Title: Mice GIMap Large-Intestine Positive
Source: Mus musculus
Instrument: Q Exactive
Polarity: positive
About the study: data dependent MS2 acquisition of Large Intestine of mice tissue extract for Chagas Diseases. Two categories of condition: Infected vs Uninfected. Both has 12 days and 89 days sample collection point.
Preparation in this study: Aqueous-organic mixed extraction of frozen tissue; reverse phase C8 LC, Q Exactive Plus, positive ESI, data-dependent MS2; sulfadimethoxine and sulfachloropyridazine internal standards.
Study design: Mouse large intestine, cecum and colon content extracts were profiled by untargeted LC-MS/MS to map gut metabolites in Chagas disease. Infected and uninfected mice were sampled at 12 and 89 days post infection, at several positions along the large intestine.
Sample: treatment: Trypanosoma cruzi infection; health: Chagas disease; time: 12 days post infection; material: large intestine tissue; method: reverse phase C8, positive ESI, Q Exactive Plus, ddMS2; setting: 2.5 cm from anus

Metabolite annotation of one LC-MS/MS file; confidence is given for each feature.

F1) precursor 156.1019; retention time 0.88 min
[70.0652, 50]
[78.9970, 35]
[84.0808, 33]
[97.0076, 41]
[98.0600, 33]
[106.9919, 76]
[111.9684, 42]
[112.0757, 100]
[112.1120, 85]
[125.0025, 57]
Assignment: Composition C8H14NO2+; not identified further. Estimated probability 0.97.
Peak formulas, by exact mass: 112.1120: C7H14N+ loss of CO2; 112.0757: C6H10NO+ loss of C2H4O; 98.0600: C5H8NO+ loss of C3H6O; 84.0808: C5H10N+ loss of C3H4O2; 70.0652: C4H8N+ loss of C4H6O2
Chance of each structure for C8H15NO3 [M+H-H2O]+: CC(=O)CC(C)NC(C)C(=O)O, p=6%; N-acetyl-l-leucine, CC(=O)NC(CC(C)C)C(=O)O, p=5%; other, p=89%

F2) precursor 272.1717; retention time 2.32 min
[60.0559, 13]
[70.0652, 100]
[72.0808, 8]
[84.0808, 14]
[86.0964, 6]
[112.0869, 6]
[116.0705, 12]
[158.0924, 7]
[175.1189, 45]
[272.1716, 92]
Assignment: Likely formula C11H21N5O3 ([M+H]+, ion C11H22N5O3+). Estimated probability 0.97.
Peak formulas, by exact mass: 272.1716: precursor; 175.1189: C6H15N4O2+ loss of C5H7NO; 158.0924: C6H12N3O2+; 116.0705: C5H10NO2+; 112.0869: C5H10N3+; 86.0964: C5H12N+; 84.0808: C5H10N+; 72.0808: C4H10N+; 70.0652: C4H8N+

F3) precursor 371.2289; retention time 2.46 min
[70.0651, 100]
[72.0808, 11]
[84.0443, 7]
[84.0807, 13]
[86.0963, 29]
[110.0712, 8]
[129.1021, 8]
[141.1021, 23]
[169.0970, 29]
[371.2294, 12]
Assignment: Likely formula C17H30N4O5 ([M+H]+, ion C17H31N4O5+). Estimated probability 0.96.
Peak formulas, by exact mass: 371.2294: precursor; 169.0970: C8H13N2O2+; 141.1021: C7H13N2O+; 129.1021: C6H13N2O+; 110.0712: C5H8N3+; 86.0963: C5H12N+; 84.0807: C5H10N+; 84.0443: C4H6NO+; 72.0808: C4H10N+; 70.0651: C4H8N+
Chance of each structure for C17H30N4O5 [M+H]+: CCC(C)C(NC(=O)C1CCCN1C(=O)C(C)N)C(=O)NC(C)C(=O)O (in silico), p=19%; other, p=81%

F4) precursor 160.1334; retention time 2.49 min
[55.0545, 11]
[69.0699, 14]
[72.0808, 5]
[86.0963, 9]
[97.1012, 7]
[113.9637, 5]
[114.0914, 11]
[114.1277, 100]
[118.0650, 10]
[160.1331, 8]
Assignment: Level 3: related to the [M+H]+ ion of Azepane-2-carboxylic acid, O=C(O)C1CCCCCN1, with +CH4 (+16.0313 Da). So [M+H]+ of C8H17NO2. Treat the relationship as a lead only.
Peak formulas, by exact mass: 160.1331: precursor; 114.1277: C7H16N+ loss of CH2O2; 97.1012: C7H13+ loss of CH5NO2; 86.0963: C5H12N+ loss of C3H6O2; 72.0808: C4H10N+ loss of C4H8O2; 69.0699: C5H9+ loss of C3H9NO2; 55.0545: C4H7+

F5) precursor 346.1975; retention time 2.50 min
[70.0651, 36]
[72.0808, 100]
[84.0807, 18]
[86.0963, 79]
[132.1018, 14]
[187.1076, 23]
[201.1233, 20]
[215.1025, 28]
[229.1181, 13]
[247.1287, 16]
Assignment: Likely formula C15H27N3O6 ([M+H]+, ion C15H28N3O6+). Estimated probability 0.93.
Peak formulas, by exact mass: 247.1287: C10H19N2O5+ loss of C5H9NO; 229.1181: C10H17N2O4+; 215.1025: C9H15N2O4+; 201.1233: C9H17N2O3+; 187.1076: C8H15N2O3+; 132.1018: C6H14NO2+; 86.0963: C5H12N+; 84.0807: C5H10N+; 72.0808: C4H10N+; 70.0651: C4H8N+
